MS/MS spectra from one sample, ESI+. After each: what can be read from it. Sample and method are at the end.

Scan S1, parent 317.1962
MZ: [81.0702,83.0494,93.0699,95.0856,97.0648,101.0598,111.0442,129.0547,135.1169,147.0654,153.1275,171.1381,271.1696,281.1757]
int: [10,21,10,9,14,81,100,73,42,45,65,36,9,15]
C16H29O6+; most likely C16H28O6 as [M+H]+. No structure assigned. Observed at 502 s.
Annotated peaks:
- 281.1757 C16H25O4+
- 171.1381 C10H19O2+
- 153.1275 C10H17O+
- 147.0654 C6H11O4+
- 135.1169 C10H15+
- 129.0547 C6H9O3+
- 111.0442 C6H7O2+
- 101.0598 C5H9O2+
- 97.0648 C6H9O+
- 95.0856 C7H11+
- 93.0699 C7H9+
- 83.0494 C5H7O+
- 81.0702 C6H9+

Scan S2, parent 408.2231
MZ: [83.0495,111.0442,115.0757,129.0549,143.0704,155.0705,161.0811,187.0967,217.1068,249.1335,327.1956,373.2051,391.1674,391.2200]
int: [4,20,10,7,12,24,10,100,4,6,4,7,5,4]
C18H34NO9+; most likely C18H30O9 as [M+NH4]+. No structure assigned. Observed at 505 s.
Ranked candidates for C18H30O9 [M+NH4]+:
- COC(=O)CCCCC(=O)OCCOCCOC(=O)CCCCC(=O)OC (in silico): 0.16
- CCCC(C(=O)OC)C(=O)OCCOCCOC(=O)C(CCC)C(=O)OC: 0.05
- COC(=O)C(C(=O)OCCOCCOC(=O)C(C(=O)OC)C(C)C)C(C)C: 0.05
- something else: 0.74
Annotated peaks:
- 249.1335 C11H21O6+
- 217.1068 C10H17O5+
- 187.0967 C9H15O4+
- 161.0811 C7H13O4+
- 155.0705 C8H11O3+
- 143.0704 C7H11O3+
- 129.0549 C6H9O3+
- 115.0757 C6H11O2+
- 111.0442 C6H7O2+
- 83.0495 C5H7O+

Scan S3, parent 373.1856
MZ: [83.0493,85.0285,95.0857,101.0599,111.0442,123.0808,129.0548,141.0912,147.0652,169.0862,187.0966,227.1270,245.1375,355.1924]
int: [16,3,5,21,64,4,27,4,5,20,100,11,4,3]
The ion is C18H29O8+. Observed at 537 s.
Annotated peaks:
- 227.1270 C12H19O4+
- 187.0966 C9H15O4+
- 169.0862 C9H13O3+
- 147.0652 C6H11O4+
- 129.0548 C6H9O3+
- 111.0442 C6H7O2+
- 101.0599 C5H9O2+
- 95.0857 C7H11+
- 83.0493 C5H7O+

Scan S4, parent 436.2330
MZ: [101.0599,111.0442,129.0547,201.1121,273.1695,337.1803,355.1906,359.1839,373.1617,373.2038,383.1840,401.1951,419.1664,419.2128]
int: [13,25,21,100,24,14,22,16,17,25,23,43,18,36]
C23H34NO7+; most likely C23H30O7 as [M+NH4]+. No structure assigned. Observed at 458 s.
Annotated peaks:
- 401.1951 C23H29O6+
- 355.1906 C22H27O4+
- 337.1803 C22H25O3+
- 273.1695 C14H25O5+
- 201.1121 C10H17O4+
- 129.0547 C6H9O3+
- 111.0442 C6H7O2+
- 101.0599 C5H9O2+

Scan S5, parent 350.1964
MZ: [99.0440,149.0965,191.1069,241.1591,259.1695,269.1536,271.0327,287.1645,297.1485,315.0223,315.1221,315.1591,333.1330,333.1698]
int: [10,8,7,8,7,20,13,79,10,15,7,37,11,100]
The ion is C19H28NO5+. Observed at 464 s.
Annotated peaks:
- 333.1698 C19H25O5+
- 315.1591 C19H23O4+
- 297.1485 C19H21O3+
- 287.1645 C18H23O3+
- 269.1536 C18H21O2+
- 259.1695 C17H23O2+
- 241.1591 C17H21O+
- 191.1069 C12H15O2+
- 149.0965 C10H13O+
- 99.0440 C5H7O2+

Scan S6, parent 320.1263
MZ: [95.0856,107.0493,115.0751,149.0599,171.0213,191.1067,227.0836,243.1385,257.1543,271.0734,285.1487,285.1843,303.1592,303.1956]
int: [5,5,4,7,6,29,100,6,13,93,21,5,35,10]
Not annotated. Observed at 528 s.

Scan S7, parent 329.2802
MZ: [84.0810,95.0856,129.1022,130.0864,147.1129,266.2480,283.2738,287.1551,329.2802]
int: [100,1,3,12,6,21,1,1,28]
[M+H]+, C18H36N2O3, CCCCCCCCCCCC(=O)NCCCCC(N)C(=O)O, Lauroyl Lysine [level 2] The spectrum does not place double bonds or branches. Observed at 487 s.
Annotated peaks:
- 329.2802 C18H37N2O3+ precursor
- 266.2480 C17H32NO+
- 147.1129 C6H15N2O2+
- 130.0864 C6H12NO2+
- 129.1022 C6H13N2O+
- 84.0810 C5H10N+

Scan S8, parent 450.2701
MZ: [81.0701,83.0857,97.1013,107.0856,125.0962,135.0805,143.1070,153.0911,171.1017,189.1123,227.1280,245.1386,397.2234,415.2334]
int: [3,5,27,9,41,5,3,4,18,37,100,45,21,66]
Best ion formula, uncertain: C21H40NO9+. Observed at 470 s.
Annotated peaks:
- 415.2334 C21H35O8+
- 397.2234 C21H33O7+
- 245.1386 C12H21O5+
- 227.1280 C12H19O4+
- 189.1123 C9H17O4+
- 171.1017 C9H15O3+
- 153.0911 C9H13O2+
- 135.0805 C9H11O+
- 125.0962 C8H13O+
- 107.0856 C8H11+
- 97.1013 C7H13+
- 83.0857 C6H11+

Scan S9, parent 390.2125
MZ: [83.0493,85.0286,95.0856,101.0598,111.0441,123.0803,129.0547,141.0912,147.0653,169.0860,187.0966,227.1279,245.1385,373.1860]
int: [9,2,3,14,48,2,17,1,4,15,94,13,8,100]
The ion is C18H32NO8+. Observed at 535 s.
Annotated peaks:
- 373.1860 C18H29O8+
- 245.1385 C12H21O5+
- 227.1279 C12H19O4+
- 187.0966 C9H15O4+
- 169.0860 C9H13O3+
- 147.0653 C6H11O4+
- 129.0547 C6H9O3+
- 111.0441 C6H7O2+
- 101.0598 C5H9O2+
- 83.0493 C5H7O+

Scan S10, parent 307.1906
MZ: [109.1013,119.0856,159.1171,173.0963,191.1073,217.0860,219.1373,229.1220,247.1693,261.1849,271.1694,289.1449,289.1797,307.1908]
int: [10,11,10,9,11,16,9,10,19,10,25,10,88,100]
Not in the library, but it fragments like parthenolide (C=C1C(=O)OC2C1CCC(C)=CCCC1(C)OC21) offset by +58.0419 = +C3H6O. Likely C18H26O4, observed as [M+H]+. The link is tentative. Observed at 468 s.
Annotated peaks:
- 307.1908 C18H27O4+ precursor
- 289.1797 C18H25O3+
- 271.1694 C18H23O2+
- 261.1849 C17H25O2+
- 247.1693 C16H23O2+
- 229.1220 C15H17O2+
- 219.1373 C14H19O2+
- 191.1073 C12H15O2+
- 173.0963 C12H13O+
- 159.1171 C12H15+
- 119.0856 C9H11+
- 109.1013 C8H13+

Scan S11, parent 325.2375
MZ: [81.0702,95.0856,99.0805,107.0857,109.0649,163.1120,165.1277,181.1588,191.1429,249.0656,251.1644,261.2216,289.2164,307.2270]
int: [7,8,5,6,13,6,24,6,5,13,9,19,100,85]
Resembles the [M+H]+ spectrum of FA 18:2;O (m/z 297.2424); the precursor differs by +CO. Likely C19H32O4, observed as [M+H]+. The scaffold is a hypothesis. Observed at 526 s.
Annotated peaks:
- 307.2270 C19H31O3+
- 289.2164 C19H29O2+
- 261.2216 C18H29O+
- 251.1644 C15H23O3+
- 191.1429 C13H19O+
- 181.1588 C12H21O+
- 165.1277 C11H17O+
- 163.1120 C11H15O+
- 109.0649 C7H9O+
- 107.0857 C8H11+
- 99.0805 C6H11O+
- 95.0856 C7H11+
- 81.0702 C6H9+

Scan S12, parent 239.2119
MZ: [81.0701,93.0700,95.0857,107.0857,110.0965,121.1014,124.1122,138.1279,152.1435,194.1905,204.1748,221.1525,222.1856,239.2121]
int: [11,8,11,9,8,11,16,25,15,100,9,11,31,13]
The ion is C14H27N2O+. Observed at 530 s.
Annotated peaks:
- 239.2121 C14H27N2O+ precursor
- 222.1856 C14H24NO+
- 204.1748 C14H22N+
- 194.1905 C13H24N+
- 152.1435 C10H18N+
- 138.1279 C9H16N+
- 124.1122 C8H14N+
- 121.1014 C9H13+
- 110.0965 C7H12N+
- 107.0857 C8H11+
- 95.0857 C7H11+
- 93.0700 C7H9+
- 81.0701 C6H9+

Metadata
Source given for the study: Ocean Environmental Samples
Acquired on: Q Exactive
Sample: method: Q Exactive LC-MS
Title: 220420 PlumesBlooms EnvMetabOrbi
MassIVE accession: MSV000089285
